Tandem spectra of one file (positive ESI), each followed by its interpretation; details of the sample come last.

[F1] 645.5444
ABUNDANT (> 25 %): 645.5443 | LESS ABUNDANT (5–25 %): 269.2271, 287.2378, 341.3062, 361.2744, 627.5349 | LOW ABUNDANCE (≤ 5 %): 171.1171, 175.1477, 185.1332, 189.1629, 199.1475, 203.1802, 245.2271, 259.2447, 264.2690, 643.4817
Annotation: Composition C41H73O5+; not identified further. Class: Glycerolipids. Elutes at 8.2 min.

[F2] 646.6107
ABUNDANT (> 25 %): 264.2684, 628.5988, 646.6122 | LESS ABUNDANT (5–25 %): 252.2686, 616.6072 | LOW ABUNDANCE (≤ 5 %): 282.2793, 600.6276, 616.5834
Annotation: Cer 18:1;O2/24:2, C42H79NO3, [M+H]+; ceramide by its class-specific fragments. Double-bond positions are not determined. Elutes at 7.8 min.

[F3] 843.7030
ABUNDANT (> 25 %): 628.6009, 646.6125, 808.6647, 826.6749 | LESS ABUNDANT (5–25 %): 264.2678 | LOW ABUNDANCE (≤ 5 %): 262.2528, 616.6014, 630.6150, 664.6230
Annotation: [M+NH4]+ of HexCer 42:2;O3, C48H91NO9. Elutes at 7.9 min.

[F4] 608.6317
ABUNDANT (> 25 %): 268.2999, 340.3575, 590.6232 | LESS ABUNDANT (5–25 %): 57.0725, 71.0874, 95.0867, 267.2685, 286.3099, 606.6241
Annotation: Likely formula C40H81NO2 ([M+H]+, ion C40H82NO2+). Class: Fatty Acyls. Elutes at 9.0 min.
Ranked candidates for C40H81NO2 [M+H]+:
N-[(2S,3R)-3-hydroxyoctadecan-2-yl]docosanamide, CCCCCCCCCCCCCCCCCCCCCC(=O)NC(C)C(O)CCCCCCCCCCCCCCC: 30%
CCCCCCCCCCCCCCCCCCCCCC(=O)NC(CO)CCCCCCCCCCCCCCCC (in silico): 5%
not listed: 65%

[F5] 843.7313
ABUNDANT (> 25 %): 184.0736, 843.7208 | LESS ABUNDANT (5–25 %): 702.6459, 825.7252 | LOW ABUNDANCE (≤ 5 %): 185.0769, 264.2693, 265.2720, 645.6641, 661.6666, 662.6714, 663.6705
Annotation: [M+H]+ of SM 44:1;O2, C49H99N2O6P (rule-based lipid annotation). Only the total of carbons and double bonds is known. Elutes at 8.8 min.

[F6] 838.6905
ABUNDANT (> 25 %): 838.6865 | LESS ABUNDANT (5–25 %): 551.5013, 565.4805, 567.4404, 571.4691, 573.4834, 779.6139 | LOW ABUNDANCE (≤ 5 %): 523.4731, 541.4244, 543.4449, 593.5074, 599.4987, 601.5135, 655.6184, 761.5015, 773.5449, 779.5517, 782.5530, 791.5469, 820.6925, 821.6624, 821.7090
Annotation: Lipid: TG 50:7 (C53H88O6, [M+NH4]+). Elutes at 9.5 min.

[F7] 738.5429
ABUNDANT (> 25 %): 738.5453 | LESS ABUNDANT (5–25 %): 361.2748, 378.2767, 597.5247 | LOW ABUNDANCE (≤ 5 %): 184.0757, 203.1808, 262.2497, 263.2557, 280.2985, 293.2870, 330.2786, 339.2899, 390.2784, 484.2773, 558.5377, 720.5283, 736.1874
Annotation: Composition C42H77NO7P+; not identified further. Class: Glycerophospholipids. Elutes at 7.0 min.

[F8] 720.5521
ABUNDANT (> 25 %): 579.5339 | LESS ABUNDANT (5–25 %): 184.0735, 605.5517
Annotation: Composition C39H79NO8P+; not identified further. Class: Glycerophospholipids. Elutes at 7.5 min.

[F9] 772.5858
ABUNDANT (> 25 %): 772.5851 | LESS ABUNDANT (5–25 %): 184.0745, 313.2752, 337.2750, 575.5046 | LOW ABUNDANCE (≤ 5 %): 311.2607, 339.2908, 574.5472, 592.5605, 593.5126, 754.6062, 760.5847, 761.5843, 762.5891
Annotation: Formula only (level 4): ion C43H83NO8P+; adduct uncertain. Elutes at 6.8 min.

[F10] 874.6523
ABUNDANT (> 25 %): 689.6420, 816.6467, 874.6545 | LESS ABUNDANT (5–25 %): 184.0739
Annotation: Likely formula C48H92NO10P ([M+H]+, ion C48H93NO10P+). Class: Glycerophospholipids. Elutes at 8.1 min.

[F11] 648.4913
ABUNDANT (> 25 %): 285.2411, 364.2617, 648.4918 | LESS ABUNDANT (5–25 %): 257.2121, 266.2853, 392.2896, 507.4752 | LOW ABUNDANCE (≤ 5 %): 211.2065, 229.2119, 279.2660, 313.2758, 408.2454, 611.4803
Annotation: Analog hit: PE O-34:2 | [M+H]+ | delta -54.0470 | -C4H6. 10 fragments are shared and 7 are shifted. Likely C35H70NO7P, observed as [M+H]+. The scaffold is a hypothesis. Elutes at 6.6 min.

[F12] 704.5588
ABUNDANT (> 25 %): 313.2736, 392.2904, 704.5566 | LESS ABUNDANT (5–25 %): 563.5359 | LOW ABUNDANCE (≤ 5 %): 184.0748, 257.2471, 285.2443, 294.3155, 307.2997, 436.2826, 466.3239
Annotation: Composition C39H79NO7P+; not identified further. Class: Glycerophospholipids. Elutes at 7.8 min.

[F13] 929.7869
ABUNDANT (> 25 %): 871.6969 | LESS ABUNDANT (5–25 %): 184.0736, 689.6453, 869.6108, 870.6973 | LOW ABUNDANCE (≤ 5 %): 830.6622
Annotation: Not annotated. Elutes at 9.0 min.

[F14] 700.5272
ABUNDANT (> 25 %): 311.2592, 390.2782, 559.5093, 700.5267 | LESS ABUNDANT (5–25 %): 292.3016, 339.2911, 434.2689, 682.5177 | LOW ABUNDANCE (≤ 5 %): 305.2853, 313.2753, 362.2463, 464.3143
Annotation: Composition C39H75NO7P+; not identified further. Class: Glycerophospholipids. Elutes at 6.7 min.

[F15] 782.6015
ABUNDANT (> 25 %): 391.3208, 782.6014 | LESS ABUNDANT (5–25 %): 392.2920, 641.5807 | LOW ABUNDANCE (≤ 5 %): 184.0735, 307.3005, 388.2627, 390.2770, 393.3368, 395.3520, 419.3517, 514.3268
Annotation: Composition C45H85NO7P+; not identified further. Class: Glycerophospholipids. Elutes at 8.1 min.

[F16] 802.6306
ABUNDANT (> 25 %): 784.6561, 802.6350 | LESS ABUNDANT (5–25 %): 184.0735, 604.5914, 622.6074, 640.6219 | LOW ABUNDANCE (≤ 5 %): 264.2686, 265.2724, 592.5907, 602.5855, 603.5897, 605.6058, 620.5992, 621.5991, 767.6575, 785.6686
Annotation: Level 3: PC 37:1 | C45H88NO8P | [M+H]+. Only the total of carbons and double bonds is known. Elutes at 7.9 min.

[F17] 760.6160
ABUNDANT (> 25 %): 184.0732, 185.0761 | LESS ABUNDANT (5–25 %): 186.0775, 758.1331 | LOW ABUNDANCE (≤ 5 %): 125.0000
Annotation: Lipid: PC O-35:1 (C43H86NO7P, [M+H]+). Only the total of carbons and double bonds is known. Elutes at 6.5 min.

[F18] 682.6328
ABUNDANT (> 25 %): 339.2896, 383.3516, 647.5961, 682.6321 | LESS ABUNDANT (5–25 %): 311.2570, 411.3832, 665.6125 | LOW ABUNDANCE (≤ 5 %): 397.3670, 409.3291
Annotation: Lipid: DG 18:1_21:0 (C42H80O5, [M+NH4]+). Chain lengths come from the fragments; sn-positions and double-bond positions are open. Elutes at 9.2 min.

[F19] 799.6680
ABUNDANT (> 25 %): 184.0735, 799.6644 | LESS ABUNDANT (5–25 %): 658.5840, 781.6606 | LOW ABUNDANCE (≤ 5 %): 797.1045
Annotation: Level 3: SM 41:2;O2 | C46H91N2O6P | [M+H]+. Elutes at 7.7 min.

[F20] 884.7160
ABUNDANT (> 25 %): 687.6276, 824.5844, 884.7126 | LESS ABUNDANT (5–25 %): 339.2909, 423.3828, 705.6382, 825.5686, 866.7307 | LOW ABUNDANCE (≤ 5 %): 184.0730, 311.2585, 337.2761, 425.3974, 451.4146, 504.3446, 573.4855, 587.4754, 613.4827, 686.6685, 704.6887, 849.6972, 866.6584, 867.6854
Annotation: Fragments are those of a monogalactosyldiacylglycerol. Mass fits MGDG 18:1_24:1, C51H94O10, as [M+NH4]+. Elutes at 8.7 min.

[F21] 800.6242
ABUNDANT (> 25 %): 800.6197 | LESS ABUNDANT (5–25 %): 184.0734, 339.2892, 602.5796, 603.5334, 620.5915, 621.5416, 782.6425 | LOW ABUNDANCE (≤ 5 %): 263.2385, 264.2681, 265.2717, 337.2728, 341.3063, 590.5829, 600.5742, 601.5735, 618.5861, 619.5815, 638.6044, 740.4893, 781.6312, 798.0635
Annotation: MGDG 18:1_18:1, C45H82O10, [M+NH4]+; monogalactosyldiacylglycerol by its class-specific fragments. Double-bond positions are not determined. Elutes at 7.3 min.

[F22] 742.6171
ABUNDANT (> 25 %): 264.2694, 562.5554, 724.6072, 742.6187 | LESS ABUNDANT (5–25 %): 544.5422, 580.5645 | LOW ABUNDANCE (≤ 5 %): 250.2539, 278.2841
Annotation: HexCer 18:1;O2/19:0, C43H83NO8, [M+H]+; hexosylceramide by its class-specific fragments. Double-bond positions are not determined. Elutes at 7.1 min.

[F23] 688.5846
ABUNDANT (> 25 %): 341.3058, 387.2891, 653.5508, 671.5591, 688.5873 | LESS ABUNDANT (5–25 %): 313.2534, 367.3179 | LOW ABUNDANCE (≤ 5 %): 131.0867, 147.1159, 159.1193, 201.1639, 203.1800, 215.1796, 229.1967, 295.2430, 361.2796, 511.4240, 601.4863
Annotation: Likely formula C43H74O5 ([M+NH4]+, ion C43H78NO5+). Class: Glycerolipids. Elutes at 8.2 min.

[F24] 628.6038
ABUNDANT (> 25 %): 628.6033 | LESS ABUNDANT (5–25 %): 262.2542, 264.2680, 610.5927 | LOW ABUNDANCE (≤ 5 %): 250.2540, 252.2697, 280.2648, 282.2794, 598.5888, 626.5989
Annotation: Lipid: Cer 42:3;O2 (C42H79NO3, [M+H-H2O]+). Elutes at 7.6 min.

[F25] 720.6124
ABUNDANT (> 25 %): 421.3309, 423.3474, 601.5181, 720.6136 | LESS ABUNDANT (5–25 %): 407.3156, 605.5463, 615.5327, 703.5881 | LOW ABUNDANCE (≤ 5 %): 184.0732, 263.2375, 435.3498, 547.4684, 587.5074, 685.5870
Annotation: [M+NH4]+ of TG 41:3, C44H78O6 (rule-based lipid annotation). Elutes at 8.9 min.

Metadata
Organism or sample type: Mus musculus
Material: sciatic nerve
Strain: BKS (C57BLKS/J)
Treatment: control diet
Time: 36 weeks of age
Genotype: db/+ heterozygote
Method: QTOF positive mode
Project: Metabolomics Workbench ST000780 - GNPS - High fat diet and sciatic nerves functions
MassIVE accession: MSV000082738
